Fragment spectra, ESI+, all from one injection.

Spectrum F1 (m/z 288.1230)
80.050 | 11 (C5H6N+); 86.097 | 20 (C5H12N+); 91.055 | 31 (C7H7+); 103.055 | 23 (C8H7+); 105.070 | 9 (C8H9+); 107.049 | 12 (C7H7O+); 110.060 | 13 (C6H8NO+); 115.039 | 16 (C5H7O3+); 121.065 | 14 (C8H9O+); 122.060 | 11 (C7H8NO+); 128.071 | 12 (C6H10NO2+); 131.049 | 14 (C9H7O+); 132.066 | 14 (C5H10NO3+); 170.081 | 29 (C8H12NO3+); 174.076 | 17 (C7H12NO4+); 182.081 | 45 (C9H12NO3+); 182.097 | 15 (C13H12N+); 200.107 | 30 (C13H14NO+ (loss of C3H4O3)); 210.091 | 9 (C14H12NO+ (loss of C2H6O3)); 228.068 | 26; 228.102 | 77 (C14H14NO2+ (loss of C2H4O2)); 228.123 | 13; 242.046 | 15; 242.117 | 42 (C15H16NO2+ (loss of CH2O2)); 260.127 | 38; 260.150 | 25; 270.112 | 33 (C16H16NO3+ (loss of H2O)); 288.123 | 100 (C16H18NO4+ precursor)
Identity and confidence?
Composition C16H18NO4+; not identified further. Eluted at 9.7 min.

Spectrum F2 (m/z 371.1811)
70.066 | 48 (C4H8N+); 71.069 | 12; 72.081 | 29 (C4H10N+); 84.045 | 5 (C4H6NO+); 86.097 | 61 (C5H12N+); 87.045 | 3; 87.100 | 3; 100.040 | 8 (C4H6NO2+); 115.039 | 11 (C5H7O3+); 115.051 | 3; 116.043 | 4; 116.071 | 100 (C5H10NO2+); 117.074 | 39; 120.081 | 20 (C8H10N+); 128.034 | 6 (C5H6NO3+); 130.086 | 4; 146.118 | 9 (C7H16NO2+); 156.102 | 3; 167.070 | 4 (C9H11O3+); 168.074 | 3; 168.102 | 7 (C9H14NO2+); 169.105 | 6; 177.055 | 3; 196.097 | 4 (C10H14NO3+); 197.100 | 6; 228.123 | 5 (C11H18NO4+); 229.126 | 9; 354.136 | 3
Annotation?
C17H27N2O7+; most likely C17H26N2O7 as [M+H]+. No structure assigned. Likely class: Carboxylic acids and derivatives. Eluted at 9.7 min.
Possible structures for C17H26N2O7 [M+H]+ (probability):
  CCOC(=O)C1OC1C(=O)NC(C(=O)N1CCCC1C(=O)O)C(C)CC: 14%
  none of these: 86%

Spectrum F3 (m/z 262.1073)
86.097 | 3; 87.045 | 10 (C4H7O2+); 91.055 | 9 (C7H7+); 97.102 | 8; 103.055 | 19 (C8H7+); 109.029 | 4; 115.039 | 55 (C5H7O3+); 120.081 | 82 (C8H10N+); 121.065 | 37 (C8H9O+); 124.039 | 100 (C6H6NO2+); 131.049 | 12 (C9H7O+); 138.055 | 30 (C7H8NO2+); 146.060 | 5 (C9H8NO+); 152.071 | 7 (C8H10NO2+); 156.081 | 10 (C11H10N+); 157.065 | 5 (C11H9O+); 163.075 | 4 (C10H11O2+ (loss of C4H5NO2)); 166.086 | 23 (C9H12NO2+ (loss of C5H4O2)); 174.091 | 13 (C11H12NO+ (loss of C3H4O3)); 184.076 | 17 (C12H10NO+ (loss of C2H6O3)); 188.107 | 4; 192.102 | 16 (C11H14NO2+ (loss of C3H2O2)); 202.086 | 96 (C12H12NO2+ (loss of C2H4O2)); 216.102 | 7 (C13H14NO2+ (loss of CH2O2)); 230.081 | 15 (C13H12NO3+ (loss of CH4O)); 234.111 | 4; 244.096 | 4; 262.107 | 13 (C14H16NO4+ precursor)
Which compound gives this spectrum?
Composition C14H16NO4+; not identified further. Likely class: Carboxylic acids and derivatives. Eluted at 9.8 min.

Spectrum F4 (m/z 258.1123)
72.081 | 17 (C4H10N+); 86.097 | 70; 87.045 | 11 (C4H7O2+); 100.040 | 31 (C4H6NO2+); 101.060 | 100 (C5H9O2+); 102.055 | 20 (C4H8NO2+); 107.049 | 15 (C7H7O+); 115.039 | 39 (C5H7O3+); 119.049 | 23 (C8H7O+); 121.065 | 29 (C8H9O+); 123.044 | 33 (C7H7O2+); 146.117 | 21; 147.044 | 27 (C9H7O2+); 154.086 | 43 (C8H12NO2+); 159.068 | 11 (C10H9NO+•); 160.076 | 19 (C10H10NO+ (loss of C5H6O2)); 162.055 | 10 (C9H8NO2+ (loss of C6H8O)); 165.055 | 23 (C9H9O3+ (loss of C6H7N)); 168.102 | 12; 182.081 | 35 (C9H12NO3+ (loss of C6H4)); 184.076 | 10 (C12H10NO+ (loss of C3H6O2)); 186.091 | 36 (C12H12NO+ (loss of C3H4O2)); 196.097 | 13; 200.164 | 11; 214.086 | 38 (C13H12NO2+ (loss of C2H4O)); 214.107 | 25; 228.103 | 35 (C14H14NO2+ (loss of CH2O)); 232.097 | 44 (C13H14NO3+ (loss of C2H2))
Which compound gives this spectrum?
Tentative composition C15H16NO3+. Eluted at 9.8 min.

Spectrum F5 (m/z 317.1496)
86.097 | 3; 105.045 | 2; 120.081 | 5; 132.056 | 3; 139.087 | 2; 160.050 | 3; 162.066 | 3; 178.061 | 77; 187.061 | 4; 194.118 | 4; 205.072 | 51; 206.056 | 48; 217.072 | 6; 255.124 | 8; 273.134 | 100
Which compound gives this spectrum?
No confident match or formula. Eluted at 9.8 min.

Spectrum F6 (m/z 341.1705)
72.081 | 19 (C4H10N+); 81.070 | 8 (C6H9+); 84.045 | 20 (C4H6NO+); 86.097 | 39 (C5H12N+); 93.070 | 6 (C7H9+); 96.045 | 27 (C5H6NO+); 98.061 | 7 (C5H8NO+); 99.081 | 10 (C6H11O+); 116.071 | 19 (C5H10NO2+); 122.060 | 7 (C7H8NO+); 124.112 | 7 (C8H14N+); 152.071 | 6 (C8H10NO2+); 152.107 | 100 (C9H14NO+); 162.076 | 13 (C6H12NO4+); 168.066 | 19 (C8H10NO3+); 180.102 | 8 (C10H14NO2+); 182.081 | 20 (C9H12NO3+); 184.096 | 9; 189.074 | 7; 195.077 | 11 (C9H11N2O3+); 200.128 | 7 (C10H18NO3+); 210.112 | 9 (C11H16NO3+); 230.101 | 6; 267.133 | 10; 281.151 | 8 (C14H21N2O4+ (loss of C2H4O2)); 291.195 | 6; 295.128 | 9; 341.173 | 20 (C16H25N2O6+ precursor)
What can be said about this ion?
C16H25N2O6+; most likely C16H24N2O6 as [M+H]+. No structure assigned. Eluted at 9.8 min.
Possible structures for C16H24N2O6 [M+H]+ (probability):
  Miridesap, O=C(O)C1CCCN1C(=O)CCCCC(=O)N1CCCC1C(=O)O: 16%
  none of these: 84%

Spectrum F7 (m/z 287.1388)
84.045 | 3; 86.097 | 18 (C5H12N+); 114.055 | 4; 137.071 | 8 (C7H9N2O+); 142.050 | 6 (C6H8NO3+); 146.118 | 5; 177.066 | 2; 184.076 | 100 (C12H10NO+); 185.107 | 32 (C12H13N2+); 213.102 | 15 (C13H13N2O+ (loss of C3H6O2)); 226.123 | 15 (C15H16NO+ (loss of CH3NO2)); 227.117 | 3; 231.251 | 4; 255.077 | 2; 255.113 | 35 (C15H15N2O2+ (loss of CH4O)); 269.128 | 8 (C16H17N2O2+ (loss of H2O)); 287.138 | 20 (C16H19N2O3+ precursor)
Best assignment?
Level 4: C16H18N2O3 | [M+H]+. Eluted at 9.9 min.

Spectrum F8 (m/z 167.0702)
79.055 | 8 (C6H7+ (loss of C3H4O3)); 81.070 | 4; 83.086 | 3; 91.055 | 3; 93.070 | 9 (C7H9+ (loss of C2H2O3)); 95.050 | 90 (C6H7O+ (loss of C3H4O2)); 97.065 | 2; 107.049 | 100 (C7H7O+ (loss of C2H4O2)); 107.086 | 9; 109.065 | 2; 111.044 | 5 (C6H7O2+ (loss of C3H4O)); 120.081 | 2; 121.029 | 18 (C7H5O2+ (loss of C2H6O)); 121.084 | 14; 121.101 | 5; 123.081 | 4 (C8H11O+ (loss of CO2)); 125.060 | 4 (C7H9O2+ (loss of C2H2O)); 139.039 | 4; 149.060 | 16 (C9H9O2+ (loss of H2O)); 149.096 | 2; 149.132 | 4; 167.071 | 36 (C9H11O3+ precursor)
What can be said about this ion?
Composition C9H11O3+; not identified further. Eluted at 9.9 min.

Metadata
Acquired on: Q Exactive
Sample metadata: run type: medium control; extract: methanol
Data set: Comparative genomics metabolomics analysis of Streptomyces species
Keywords: Clavulanic acid, Streptomyces, Microbial metabolomics
